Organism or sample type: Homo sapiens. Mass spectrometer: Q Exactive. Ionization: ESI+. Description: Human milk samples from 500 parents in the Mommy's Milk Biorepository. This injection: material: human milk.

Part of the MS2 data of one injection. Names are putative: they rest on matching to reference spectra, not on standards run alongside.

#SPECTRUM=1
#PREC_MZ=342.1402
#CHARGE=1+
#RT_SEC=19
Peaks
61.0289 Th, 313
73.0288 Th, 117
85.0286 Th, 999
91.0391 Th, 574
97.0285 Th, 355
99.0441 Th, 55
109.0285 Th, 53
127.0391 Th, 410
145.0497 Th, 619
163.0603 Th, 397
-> Ion C12H24NO10+, likely [M+NH4]+ of C12H20O10; structure open.
Assigned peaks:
163.0603 = C6H11O5+ (C6H13NO5 lost)
145.0497 = C6H9O4+ (C6H15NO6 lost)
127.0391 = C6H7O3+
109.0285 = C6H5O2+
99.0441 = C5H7O2+
97.0285 = C5H5O2+
91.0391 = C3H7O3+
85.0286 = C4H5O2+
73.0288 = C3H5O2+
61.0289 = C2H5O2+
Candidates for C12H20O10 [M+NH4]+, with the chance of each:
bis-fructose 2',1:2,1'-dianhydride, OCC1OC2(COC3(CO2)OC(CO)C(O)C3O)C(O)C1O, p=11%
OCC1OC(O)C(O)C(O)C1OC1OC2COC(C2O)C1O, p=10%
OCC1OC2OCC3(OCC(O)C(O)C3O)OC2C(O)C1O, p=10%
OCC1OC2OC3C(OC(CO)C(O)C3O)OC2C(O)C1O, p=10%
OCC1OC2OCC3(OC(CO)C(O)C3O)OC2C(O)C1O, p=9%
none of these, p=50%

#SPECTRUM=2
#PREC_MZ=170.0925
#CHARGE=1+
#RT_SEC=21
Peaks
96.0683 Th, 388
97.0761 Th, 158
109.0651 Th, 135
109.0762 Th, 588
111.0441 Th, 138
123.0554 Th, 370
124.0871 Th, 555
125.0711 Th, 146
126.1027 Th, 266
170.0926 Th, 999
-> Ion C7H12N3O2+, likely [M+H]+ of C7H11N3O2; structure open.
Assigned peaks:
170.0926 = C7H12N3O2+ precursor
126.1027 = C6H12N3+ (CO2 lost)
125.0711 = C6H9N2O+ (CH3NO lost)
124.0871 = C6H10N3+ (CH2O2 lost)
123.0554 = C6H7N2O+ (CH5NO lost)
111.0441 = C6H7O2+ (CH5N3 lost)
109.0762 = C6H9N2+ (CH3NO2 lost)
97.0761 = C5H9N2+ (C2H3NO2 lost)
Candidates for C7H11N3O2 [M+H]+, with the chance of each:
3-methylhistidine, Cn1cncc1CC(N)C(=O)O, p=49%
1-Methyl-L-histidine, Cn1cnc(CC(N)C(=O)O)c1, p=8%
none of these, p=43%

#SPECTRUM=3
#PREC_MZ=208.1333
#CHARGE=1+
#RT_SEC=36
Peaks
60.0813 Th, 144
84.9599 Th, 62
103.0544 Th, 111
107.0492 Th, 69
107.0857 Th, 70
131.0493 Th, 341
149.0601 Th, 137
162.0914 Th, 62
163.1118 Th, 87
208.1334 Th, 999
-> Composition C12H18NO2+; not identified further.
Assigned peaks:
208.1334 = C12H18NO2+ precursor
163.1118 = C11H15O+ (CH3NO lost)
162.0914 = C10H12NO+ (C2H6O lost)
149.0601 = C9H9O2+ (C3H9N lost)
131.0493 = C9H7O+ (C3H11NO lost)
107.0857 = C8H11+ (C4H7NO2 lost)
107.0492 = C7H7O+ (C5H11NO lost)
103.0544 = C8H7+ (C4H11NO2 lost)
60.0813 = C3H10N+ (C9H8O2 lost)
Candidates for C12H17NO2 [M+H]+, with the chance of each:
Phenylalanine betaine, C[N+](C)(C)C(Cc1ccccc1)C(=O)[O-], p=19%
none of these, p=81%

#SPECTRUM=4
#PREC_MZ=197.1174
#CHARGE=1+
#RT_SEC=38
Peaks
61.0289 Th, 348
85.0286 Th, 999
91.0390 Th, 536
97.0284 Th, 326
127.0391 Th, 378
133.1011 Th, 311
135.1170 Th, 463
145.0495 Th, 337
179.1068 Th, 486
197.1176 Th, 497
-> The ion is best explained as C11H17O3+.
Assigned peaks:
197.1176 = C11H17O3+ precursor
179.1068 = C11H15O2+ (H2O lost)
135.1170 = C10H15+ (CH2O3 lost)
133.1011 = C10H13+ (CH2O2 + H2O lost)
127.0391 = C6H7O3+ (C5H10 lost)
97.0284 = C5H5O2+ (C6H12O lost)
91.0390 = C3H7O3+ (C8H10 lost)
85.0286 = C4H5O2+ (C7H12O lost)
61.0289 = C2H5O2+ (C9H12O lost)

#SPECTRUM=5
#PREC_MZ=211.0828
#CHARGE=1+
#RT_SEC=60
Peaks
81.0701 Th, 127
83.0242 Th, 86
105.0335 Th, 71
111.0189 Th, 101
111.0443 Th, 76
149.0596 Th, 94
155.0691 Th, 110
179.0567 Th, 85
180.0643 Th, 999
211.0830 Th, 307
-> Ion C8H11N4O3+, likely [M+H]+ of C8H10N4O3; structure open.
Assigned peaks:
211.0830 = C8H11N4O3+ precursor
180.0643 = C7H8N4O2+•
179.0567 = C7H7N4O2+ (CH4O lost)
155.0691 = C6H9N3O2+•
111.0443 = C6H7O2+ (C2H4N4O lost)
111.0189 = C4H3N2O2+ (C4H8N2O lost)
83.0242 = C3H3N2O+ (C5H8N2O2 lost)
81.0701 = C6H9+ (C2H2N4O3 lost)

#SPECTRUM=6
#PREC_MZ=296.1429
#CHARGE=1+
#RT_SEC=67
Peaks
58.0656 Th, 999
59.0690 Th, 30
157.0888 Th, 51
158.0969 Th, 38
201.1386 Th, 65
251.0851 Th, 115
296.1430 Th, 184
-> [M+H]+ of sumatriptan (C14H21N3O2S); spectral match. CNS(=O)(=O)Cc1ccc2[nH]cc(CCN(C)C)c2c1.
Assigned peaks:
296.1430 = C14H22N3O2S+ precursor
251.0851 = C12H15N2O2S+ (C2H7N lost)
201.1386 = C13H17N2+ (CH5NO2S lost)
158.0969 = C11H12N+ (C3H10N2O2S lost)
58.0656 = C3H8N+ dimethyliminium

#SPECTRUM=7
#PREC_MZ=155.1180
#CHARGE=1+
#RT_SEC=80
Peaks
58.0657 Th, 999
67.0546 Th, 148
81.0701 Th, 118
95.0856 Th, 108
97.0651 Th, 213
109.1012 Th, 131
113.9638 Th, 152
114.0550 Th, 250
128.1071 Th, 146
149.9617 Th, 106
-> Composition C8H15N2O+; not identified further.
Assigned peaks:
128.1071 = C7H14NO+ (HCN lost)
97.0651 = C6H9O+ (C2H6N2 lost)
95.0856 = C7H11+ (CH4N2O lost)
81.0701 = C6H9+ (C2H6N2O lost)
67.0546 = C5H7+ (C3H8N2O lost)
58.0657 = C3H8N+ (C5H7NO lost)

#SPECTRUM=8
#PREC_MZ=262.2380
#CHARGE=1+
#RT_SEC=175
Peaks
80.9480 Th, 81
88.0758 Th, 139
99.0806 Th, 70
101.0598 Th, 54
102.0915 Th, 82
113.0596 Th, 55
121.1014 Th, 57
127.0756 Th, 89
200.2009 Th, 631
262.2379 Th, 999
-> Composition C14H32NO3+; not identified further.
Assigned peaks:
262.2379 = C14H32NO3+ precursor
200.2009 = C12H26NO+ (C2H6O2 lost)
127.0756 = C7H11O2+ (C7H21NO lost)
121.1014 = C9H13+ (C5H19NO3 lost)
113.0596 = C6H9O2+ (C8H23NO lost)
102.0915 = C5H12NO+ (C9H20O2 lost)
101.0598 = C5H9O2+ (C9H23NO lost)
99.0806 = C6H11O+ (C8H21NO2 lost)
88.0758 = C4H10NO+ (C10H22O2 lost)

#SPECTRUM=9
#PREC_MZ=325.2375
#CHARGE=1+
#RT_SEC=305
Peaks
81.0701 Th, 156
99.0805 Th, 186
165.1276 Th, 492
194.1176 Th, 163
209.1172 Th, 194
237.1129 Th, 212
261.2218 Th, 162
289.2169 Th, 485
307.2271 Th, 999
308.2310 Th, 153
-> Ion C19H33O4+, likely [M+H]+ of C19H32O4; structure open.
Assigned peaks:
307.2271 = C19H31O3+ (H2O lost)
289.2169 = C19H29O2+ (2 H2O lost)
261.2218 = C18H29O+ (CH2O2 + H2O lost)
209.1172 = C12H17O3+ (C7H16O lost)
165.1276 = C11H17O+ (C8H16O3 lost)
99.0805 = C6H11O+
81.0701 = C6H9+

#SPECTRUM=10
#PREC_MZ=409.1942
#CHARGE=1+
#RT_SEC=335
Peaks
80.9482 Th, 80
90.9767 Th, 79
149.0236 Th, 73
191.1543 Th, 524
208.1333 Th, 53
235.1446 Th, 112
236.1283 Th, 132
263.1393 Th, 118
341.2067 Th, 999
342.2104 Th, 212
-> No annotation.

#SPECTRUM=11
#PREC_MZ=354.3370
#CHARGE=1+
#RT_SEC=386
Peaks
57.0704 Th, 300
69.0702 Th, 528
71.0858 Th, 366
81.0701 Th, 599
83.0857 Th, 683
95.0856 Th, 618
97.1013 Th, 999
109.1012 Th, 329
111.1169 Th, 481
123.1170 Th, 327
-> Composition C22H44NO2+; not identified further.
Assigned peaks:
123.1170 = C9H15+
111.1169 = C8H15+
109.1012 = C8H13+
97.1013 = C7H13+
95.0856 = C7H11+
83.0857 = C6H11+
81.0701 = C6H9+
71.0858 = C5H11+
69.0702 = C5H9+
57.0704 = C4H9+

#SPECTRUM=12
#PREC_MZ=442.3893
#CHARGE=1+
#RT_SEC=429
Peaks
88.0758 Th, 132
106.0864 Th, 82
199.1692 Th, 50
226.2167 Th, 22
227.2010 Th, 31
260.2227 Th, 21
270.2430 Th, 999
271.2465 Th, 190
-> Composition C26H52NO4+; not identified further. Likely class: Fatty Acyls.
Assigned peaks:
270.2430 = C16H32NO2+ (C10H20O2 lost)
199.1692 = C12H23O2+
106.0864 = C4H12NO2+
88.0758 = C4H10NO+
